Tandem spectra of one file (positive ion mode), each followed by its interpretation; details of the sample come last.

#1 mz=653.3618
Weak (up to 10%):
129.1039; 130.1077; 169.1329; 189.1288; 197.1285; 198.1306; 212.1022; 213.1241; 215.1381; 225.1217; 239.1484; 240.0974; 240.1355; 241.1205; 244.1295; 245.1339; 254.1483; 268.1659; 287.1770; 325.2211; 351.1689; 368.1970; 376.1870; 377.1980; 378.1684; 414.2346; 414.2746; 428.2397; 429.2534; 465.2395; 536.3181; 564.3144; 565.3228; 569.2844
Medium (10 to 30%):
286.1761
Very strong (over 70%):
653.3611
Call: Likely formula C29H48N8O9 ([M+H]+, ion C29H49N8O9+). Likely class: Polypeptides. Elutes at 102 s.
Peaks:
  129.1039: C6H13N2O+
  169.1329: C9H17N2O+
  189.1288: C13H17O+
  197.1285: C10H17N2O2+
  212.1022: C9H14N3O3+
  213.1241: C10H17N2O3+
  268.1659: C13H22N3O3+
  376.1870: C19H26N3O5+
  536.3181: C25H42N7O6+
  564.3144: C26H42N7O7+
  569.2844: C27H37N8O6+
  653.3611: precursor
Ranked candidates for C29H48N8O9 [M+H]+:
  CC(NC(=O)C(NC(=O)C1CCCN1C(=O)C(CCCCN)NC(=O)C(CCC(N)=O)NC(=O)C1CCC(=O)N1)C(C)C)C(=O)O (in silico) 14%
  none of these 86%

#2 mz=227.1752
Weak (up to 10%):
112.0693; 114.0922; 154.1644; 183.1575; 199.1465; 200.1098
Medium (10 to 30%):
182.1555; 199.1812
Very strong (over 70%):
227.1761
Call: Likely formula C12H22N2O2 ([M+H]+, ion C12H23N2O2+). Likely class: Carboxylic acids and derivatives. Elutes at 204 s.
Peaks:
  114.0922: C6H12NO+
  182.1555: C11H20NO+
  199.1812: C11H23N2O+
  227.1761: precursor
Ranked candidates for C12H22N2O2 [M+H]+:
  Cyclo(L-leucyl-leucyl), CC(C)CC1NC(=O)C(CC(C)C)NC1=O 28%
  Cyclo-(Leu-Ile), CCC(C)C1N=C(O)C(CC(C)C)N=C1O 14%
  cyclo(L-isoleucyl-isoleucyl), CCC(C)C1NC(=O)C(C(C)CC)NC1=O 7%
  none of these 51%

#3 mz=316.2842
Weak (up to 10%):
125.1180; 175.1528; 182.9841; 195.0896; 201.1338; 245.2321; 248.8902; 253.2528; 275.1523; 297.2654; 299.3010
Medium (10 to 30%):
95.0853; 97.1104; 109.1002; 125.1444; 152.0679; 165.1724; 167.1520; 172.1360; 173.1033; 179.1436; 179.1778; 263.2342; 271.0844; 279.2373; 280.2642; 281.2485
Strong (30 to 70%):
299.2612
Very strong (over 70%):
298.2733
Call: Ion formula C18H38NO3+; adduct and structure open. Elutes at 307 s.
Peaks:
  95.0853: C7H11+
  109.1002: C8H13+
  253.2528: C17H33O+
  263.2342: C18H31O+
  280.2642: C18H34NO+
  281.2485: C18H33O2+
  298.2733: C18H36NO2+
  299.2612: C18H35O3+

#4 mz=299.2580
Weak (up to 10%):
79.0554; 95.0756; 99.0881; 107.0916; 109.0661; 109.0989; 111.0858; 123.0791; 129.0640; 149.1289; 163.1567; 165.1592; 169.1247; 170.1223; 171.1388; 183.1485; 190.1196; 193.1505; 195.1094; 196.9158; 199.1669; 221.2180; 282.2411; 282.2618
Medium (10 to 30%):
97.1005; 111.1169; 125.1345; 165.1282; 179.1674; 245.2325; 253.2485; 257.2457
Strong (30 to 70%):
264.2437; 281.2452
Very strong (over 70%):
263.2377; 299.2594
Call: Ion formula C18H35O3+; adduct and structure open. Elutes at 404 s.
Peaks:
  79.0554: C6H7+
  97.1005: C7H13+
  109.0661: C7H9O+
  111.1169: C8H15+
  123.0791: C8H11O+
  171.1388: C10H19O2+
  199.1669: C12H23O2+
  257.2457: C16H33O2+
  263.2377: C18H31O+
  281.2452: C18H33O2+
  299.2594: precursor
Ranked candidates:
  FA 18:1+1O, CCCCCCCCC1OC1CCCCCCCC(=O)O as [M+H]+ 25%
  9,10-Dihydroxystearic acid, CCCCCCCCC(O)C(O)CCCCCCCC(=O)O as [M+H-H2O]+ 3%
  none of these 72%

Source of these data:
Source: Staphylococcus epidermidis
Mass spectrometer: maXis
Sample: material: bacterial culture supernatant extract; setting: healthy human skin isolate; extract: methanol; medium: Tryptic Soy Broth
Project: Staphylococcus healthy skin isolates
Repository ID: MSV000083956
